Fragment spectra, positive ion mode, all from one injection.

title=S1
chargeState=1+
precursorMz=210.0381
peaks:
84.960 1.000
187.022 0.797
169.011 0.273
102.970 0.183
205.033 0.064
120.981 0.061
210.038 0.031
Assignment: Not annotated. Retention 0.7 min.

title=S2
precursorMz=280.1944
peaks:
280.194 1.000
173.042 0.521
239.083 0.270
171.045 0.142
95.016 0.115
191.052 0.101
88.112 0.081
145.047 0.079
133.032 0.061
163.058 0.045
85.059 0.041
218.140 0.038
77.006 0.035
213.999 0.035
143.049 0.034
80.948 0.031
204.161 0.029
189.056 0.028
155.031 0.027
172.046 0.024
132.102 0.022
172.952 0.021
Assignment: Unknown. Retention 0.7 min.

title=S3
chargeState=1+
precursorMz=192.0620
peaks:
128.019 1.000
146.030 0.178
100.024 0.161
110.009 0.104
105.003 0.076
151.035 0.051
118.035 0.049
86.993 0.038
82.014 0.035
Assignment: Not annotated. Retention 0.6 min.

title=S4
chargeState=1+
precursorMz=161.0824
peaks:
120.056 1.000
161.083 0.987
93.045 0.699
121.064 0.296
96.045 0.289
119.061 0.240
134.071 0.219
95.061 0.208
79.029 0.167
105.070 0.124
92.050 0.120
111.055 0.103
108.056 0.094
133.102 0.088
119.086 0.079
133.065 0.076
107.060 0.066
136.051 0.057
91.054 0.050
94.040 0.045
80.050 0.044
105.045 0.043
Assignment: Composition C8H9N4+; not identified further. Retention 0.4 min.
Peak formulas, by exact mass: 161.083 C8H9N4+ precursor; 134.071 C7H8N3+ (HCN lost); 121.064 C6H7N3+•; 120.056 C6H6N3+ (C2H3N lost); 119.061 C7H7N2+ (CH2N2 lost); 108.056 C5H6N3+ (C3H3N lost); 107.060 C6H7N2+ (C2H2N2 lost); 105.045 C6H5N2+ (C2H4N2 lost); 95.061 C5H7N2+ (C3H2N2 lost); 94.040 C4H4N3+ (C4H5N lost); 93.045 C5H5N2+ (C3H4N2 lost); 92.050 C6H6N+ (C2H3N3 lost); 80.050 C5H6N+ (C3H3N3 lost); 79.029 C4H3N2+ (C4H6N2 lost)

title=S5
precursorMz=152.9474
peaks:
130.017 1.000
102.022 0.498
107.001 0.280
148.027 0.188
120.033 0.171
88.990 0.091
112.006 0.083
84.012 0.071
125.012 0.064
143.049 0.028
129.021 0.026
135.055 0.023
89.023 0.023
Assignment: Not annotated. Retention 0.6 min.

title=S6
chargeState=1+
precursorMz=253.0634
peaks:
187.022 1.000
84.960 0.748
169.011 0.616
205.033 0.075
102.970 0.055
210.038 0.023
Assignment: Not annotated. Retention 0.7 min.

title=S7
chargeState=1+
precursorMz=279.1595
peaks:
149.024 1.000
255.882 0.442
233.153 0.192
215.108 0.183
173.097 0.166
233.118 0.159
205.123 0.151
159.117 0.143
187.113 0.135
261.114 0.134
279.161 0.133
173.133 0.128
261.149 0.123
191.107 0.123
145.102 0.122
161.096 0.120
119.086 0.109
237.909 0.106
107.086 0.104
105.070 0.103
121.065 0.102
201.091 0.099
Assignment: Likely formula C16H22O4 ([M+H]+, ion C16H23O4+). Retention 0.5 min.
Peak formulas, by exact mass: 279.161 C16H23O4+ precursor; 261.149 C16H21O3+ (H2O lost); 233.153 C15H21O2+ (CH2O2 lost); 233.118 C14H17O3+ (C2H6O lost); 205.123 C13H17O2+ (C3H6O2 lost); 201.091 C13H13O2+ (C3H10O2 lost); 191.107 C12H15O2+ (C4H8O2 lost); 187.113 C13H15O+ (C3H8O3 lost); 173.133 C13H17+; 173.097 C12H13O+; 161.096 C11H13O+; 159.117 C12H15+; 149.024 C8H5O3+; 145.102 C11H13+; 121.065 C8H9O+; 119.086 C9H11+; 107.086 C8H11+; 105.070 C8H9+
Structure candidates for C16H22O4 [M+H]+, most likely first: Dibutyl phthalate, CCCCOC(=O)c1ccccc1C(=O)OCCCC: 0.16; CC(=O)OCc1c(C)c(C)c(C)c(COC(C)=O)c1C: 0.05; CC(=O)OCc1c(C)c(C)c(C)c(C)c1COC(C)=O: 0.04; not listed: 0.75

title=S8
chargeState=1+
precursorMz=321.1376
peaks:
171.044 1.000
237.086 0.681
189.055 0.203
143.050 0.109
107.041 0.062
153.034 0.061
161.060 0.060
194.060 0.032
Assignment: Unassigned. Retention 0.7 min.

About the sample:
Source given for the study: environmental samples
MS platform: Q Exactive
Study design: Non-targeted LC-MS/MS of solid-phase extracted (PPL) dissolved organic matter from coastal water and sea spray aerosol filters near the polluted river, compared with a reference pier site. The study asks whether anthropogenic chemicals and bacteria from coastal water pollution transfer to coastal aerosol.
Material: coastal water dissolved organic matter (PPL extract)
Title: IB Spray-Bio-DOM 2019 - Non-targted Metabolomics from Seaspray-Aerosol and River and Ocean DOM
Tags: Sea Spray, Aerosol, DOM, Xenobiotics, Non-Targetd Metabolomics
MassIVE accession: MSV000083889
